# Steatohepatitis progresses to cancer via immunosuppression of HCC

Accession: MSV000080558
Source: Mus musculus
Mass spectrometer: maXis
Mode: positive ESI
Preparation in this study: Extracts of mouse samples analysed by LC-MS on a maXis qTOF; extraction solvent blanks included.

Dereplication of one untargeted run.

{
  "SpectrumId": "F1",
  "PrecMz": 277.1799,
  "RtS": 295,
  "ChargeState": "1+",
  "peaks": [[277.1800,1000,"precursor"],[231.1747,141,"C16H23O+ (CH2O2 lost)"],[123.0808,92,"C8H11O+"],[121.1018,89,"C9H13+"],[213.1644,46,"C16H21+ (CH2O2 + H2O lost)"],[109.0643,41,"C7H9O+"],[232.1797,39],[139.1114,31,"C9H15O+"],[173.1308,31],[149.0971,19,"C10H13O+"],[111.0805,16,"C7H11O+"],[214.1682,16],[167.1082,16],[259.1717,13],[145.1015,13,"C11H13+"],[131.0862,12,"C10H11+"],[147.1188,11],[203.1415,11]]
}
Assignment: Composition C17H25O3+; not identified further. Estimated probability 1.00.

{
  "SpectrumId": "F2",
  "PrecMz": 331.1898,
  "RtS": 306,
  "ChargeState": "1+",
  "peaks": [[285.1844,1000,"C19H25O2+ (CH2O2 lost)"],[331.1897,722,"precursor"],[193.1222,564,"C12H17O2+"],[147.1173,453,"C11H15+"],[225.1302,417],[267.1749,345,"C19H23O+ (CH2O2 + H2O lost)"],[286.1880,333],[315.1950,320],[313.1782,299,"C20H25O3+ (H2O lost)"],[203.1055,261,"C13H15O2+"],[209.1534,185,"C13H21O2+"],[287.1990,179,"C19H27O2+ (CO2 lost)"],[312.1623,145],[239.1801,120,"C18H23+ (C2H4O4 lost)"],[163.0746,119,"C10H11O2+"],[141.1267,118,"C9H17O+"],[208.1683,115],[145.1011,109,"C11H13+"]]
}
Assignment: Composition C20H27O4+; not identified further. Estimated probability 1.00.

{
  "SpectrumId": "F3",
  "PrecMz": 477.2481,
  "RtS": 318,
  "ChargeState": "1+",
  "peaks": [[301.2159,1000,"C20H29O2+"],[255.2108,379,"C19H27+"],[171.1177,165,"C13H15+"],[299.2011,151,"C20H27O2+"],[302.2212,132],[147.1173,123,"C11H15+"],[353.2464,120,"C24H33O2+"],[193.1229,105,"C12H17O2+"],[477.2496,103,"precursor"],[256.2155,102],[253.1971,95],[126.0231,92],[173.1340,91],[199.1500,81],[159.1174,79,"C12H15+"],[335.2385,70,"C24H31O+"],[460.2543,63],[183.1181,60]]
}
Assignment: Composition C26H37O8+; not identified further. Estimated probability 0.96.

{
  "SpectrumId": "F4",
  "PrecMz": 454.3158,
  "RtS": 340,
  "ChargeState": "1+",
  "peaks": [[454.3153,1000,"precursor"],[425.3013,121],[85.0291,115,"C4H5O2+"],[359.2261,46],[163.1128,42],[452.2163,42],[452.1947,41],[177.1227,36],[160.0472,35],[144.1033,35],[145.1021,35,"C11H13+"],[97.0660,33],[323.1911,33],[415.1833,32],[161.1365,32],[205.1593,31,"C14H21O+"],[275.2072,30],[452.2855,29]]
}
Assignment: [M+H]+ of CAR 18:3;O2, C25H43NO6 (rule-based lipid annotation).

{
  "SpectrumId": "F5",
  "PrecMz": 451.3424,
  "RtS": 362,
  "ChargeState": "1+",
  "peaks": [[415.3222,1000,"C27H43O3+ (2 H2O lost)"],[121.1013,169,"C9H13+"],[449.2500,155],[161.1300,133],[416.3241,124],[305.2108,115,"C19H29O3+"],[85.0294,107,"C4H5O2+"],[223.2035,102],[235.1479,98,"C18H19+"],[163.1528,95],[162.1350,93],[149.1315,87],[160.0490,87],[243.2086,87],[201.1649,85,"C15H21+"],[371.1337,85],[133.1028,81],[303.2335,78,"C20H31O2+"]]
}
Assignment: Composition C27H47O5+; not identified further. Likely class: Steroids and steroid derivatives. Estimated probability 0.91.

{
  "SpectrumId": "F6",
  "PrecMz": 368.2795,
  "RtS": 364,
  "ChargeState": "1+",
  "peaks": [[368.2795,1000,"precursor"],[85.0281,194,"C4H5O2+"],[189.1635,29,"C14H21+"],[366.2547,22],[144.0999,22],[83.0859,20,"C6H11+"],[81.0708,15,"C6H9+"],[97.1018,14,"C7H13+"],[333.2032,13],[133.0991,13],[279.2345,12],[107.0850,12,"C8H11+"],[290.1098,12],[157.0515,12],[199.1488,12,"C15H19+"],[365.9178,12],[123.1201,11],[125.0944,11]]
}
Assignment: Composition C21H38NO4+; not identified further. Likely class: Fatty Acyls. Estimated probability 0.97.

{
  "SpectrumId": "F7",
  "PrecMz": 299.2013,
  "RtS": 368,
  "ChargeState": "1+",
  "peaks": [[299.2009,1000,"precursor"],[145.1020,273,"C11H13+"],[131.0862,71,"C10H11+"],[255.2137,60],[133.1015,59,"C10H13+"],[253.1946,56,"C19H25+ (CH2O2 lost)"],[147.1171,44,"C11H15+"],[159.1178,37,"C12H15+"],[255.1761,35],[197.1362,34],[109.1013,34,"C8H13+"],[173.1360,34],[193.1246,29],[297.1889,29],[117.0702,27,"C9H9+"],[143.0869,27],[199.1470,25,"C15H19+"],[211.1486,25,"C16H19+ (C4H8O2 lost)"]]
}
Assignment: Composition C20H27O2+; not identified further. Estimated probability 0.99.

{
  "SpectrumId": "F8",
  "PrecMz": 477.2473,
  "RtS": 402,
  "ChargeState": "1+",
  "peaks": [[301.2163,1000,"C20H29O2+"],[255.2121,410,"C19H27+"],[302.2198,179],[147.1195,145],[193.1222,142,"C12H17O2+"],[133.1013,112,"C10H13+"],[123.1164,103,"C9H15+"],[431.2476,92],[173.1302,85],[107.0863,77,"C8H11+"],[256.2165,75],[121.1007,74,"C9H13+"],[109.1011,73,"C8H13+"],[159.1185,71],[241.1965,70,"C18H25+"],[167.1054,69],[131.0885,64],[159.0248,63]]
}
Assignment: Composition C26H37O8+; not identified further. Estimated probability 0.96.

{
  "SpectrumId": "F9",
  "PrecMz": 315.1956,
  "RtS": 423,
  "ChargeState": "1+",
  "peaks": [[315.1966,1000,"precursor"],[187.1115,806,"C13H15O+"],[199.1126,110,"C14H15O+"],[271.2052,103,"C19H27O+ (CO2 lost)"],[213.1313,96],[269.1863,95],[149.0954,83,"C10H13O+"],[147.0838,78],[188.1165,70],[227.1440,61,"C16H19O+ (C4H8O2 lost)"],[209.1306,59],[171.0787,57],[172.0860,48],[253.1963,43],[117.0699,42,"C9H9+"],[157.0646,41,"C11H9O+"],[197.1341,37],[173.0925,37]]
}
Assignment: [M+H]+ of C20H26O3. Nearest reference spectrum 1,4a-dimethyl-9-oxo-7-propan-2-yl-3,4,10,10a-tetrahydro-2H-phenanthrene-1-carboxylic acid, CC(C)c1ccc2c(c1)C(=O)CC1C(C)(C(=O)O)CCCC21C; the fit is partial, so an isomer is as likely. Belongs to Lipids and lipid-like molecules > Prenol lipids.

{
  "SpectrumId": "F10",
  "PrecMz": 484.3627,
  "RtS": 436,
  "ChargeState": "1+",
  "peaks": [[484.3621,1000,"precursor"],[85.0289,126,"C4H5O2+"],[277.2162,111,"C18H29O2+"],[184.0763,95,"C12H10NO+"],[482.3209,73],[121.1012,57,"C9H13+"],[466.3244,45],[464.2842,44],[482.2505,41],[135.1162,32,"C10H15+"],[193.1226,30,"C12H17O2+"],[465.2908,29],[133.0997,28],[144.1024,25,"C7H14NO2+"],[81.0702,24,"C6H9+"],[351.2543,23,"C21H35O4+"],[271.2426,22],[83.0847,21,"C6H11+"]]
}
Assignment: [M+H]+ of CAR 20:2;O2, C27H49NO6 (rule-based lipid annotation). Only the carbons, unsaturation and extra oxygens of the chain are known.

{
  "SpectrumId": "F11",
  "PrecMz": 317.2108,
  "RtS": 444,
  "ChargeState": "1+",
  "peaks": [[271.2053,1000,"C19H27O+ (CH2O2 lost)"],[317.2123,976,"precursor"],[243.2114,527,"C18H27+ (C2H2O3 lost)"],[253.1962,295,"C19H25+ (CH2O2 + H2O lost)"],[315.1925,260],[299.2024,235,"C20H27O2+ (H2O lost)"],[272.2129,217,"C19H28O+•"],[145.1009,181,"C11H13+"],[149.0957,163,"C10H13O+"],[215.1432,132,"C15H19O+"],[301.2171,119],[163.1087,110],[300.2025,105],[147.1178,89,"C11H15+"],[109.1017,83,"C8H13+"],[213.1280,80,"C15H17O+"],[147.0771,79],[135.1190,78]]
}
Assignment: Composition C20H29O3+; not identified further. Estimated probability 1.00.

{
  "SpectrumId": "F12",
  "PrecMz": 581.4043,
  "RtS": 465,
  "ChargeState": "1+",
  "peaks": [[369.3521,1000,"C27H45+"],[141.0182,312,"C6H5O4+"],[285.2551,242],[159.0325,211],[177.0406,211],[217.1958,173,"C16H25+"],[123.1177,158,"C9H15+"],[189.1639,158,"C14H21+"],[370.3483,153],[179.0573,150],[579.3768,150],[119.0883,148],[95.0858,135,"C7H11+"],[175.0708,117],[330.1717,113],[161.1342,109],[245.2260,109,"C18H29+"],[310.1155,109]]
}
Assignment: Composition C33H57O8+; not identified further. Likely class: Steroids and steroid derivatives. Estimated probability 0.98.

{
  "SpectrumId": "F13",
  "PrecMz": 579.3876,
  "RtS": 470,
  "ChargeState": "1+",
  "peaks": [[385.3467,1000,"C27H45O+"],[367.3373,583,"C27H43+"],[403.2857,470,"C25H39O4+"],[386.3525,361],[141.0185,341,"C6H5O4+"],[311.2391,269],[368.3412,198],[177.0390,158,"C6H9O6+"],[187.1498,154],[241.1963,148,"C18H25+"],[259.2058,132,"C18H27O+"],[561.3782,126,"C33H53O7+ (H2O lost)"],[135.1179,116],[159.0323,116],[147.1166,113,"C11H15+"],[312.2387,100],[149.1312,93],[179.1758,93]]
}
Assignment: Composition C33H55O8+; not identified further. Likely class: Steroids and steroid derivatives. Estimated probability 0.99.

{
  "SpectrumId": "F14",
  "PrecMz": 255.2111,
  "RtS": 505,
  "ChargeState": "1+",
  "peaks": [[173.1328,1000,"C13H17+ (C6H10 lost)"],[185.1346,180],[174.1363,173],[255.2134,119,"precursor"],[131.0874,87],[143.0855,84,"C11H11+"],[159.1116,56],[128.0620,35],[144.0961,32],[211.1513,26],[132.0935,19],[117.0672,19],[133.0963,19],[239.1052,18],[175.1390,17],[186.1299,15],[79.0524,15],[155.0816,14]]
}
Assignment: Composition C19H27+; not identified further. Possibly formed in the source. Estimated probability 0.97.
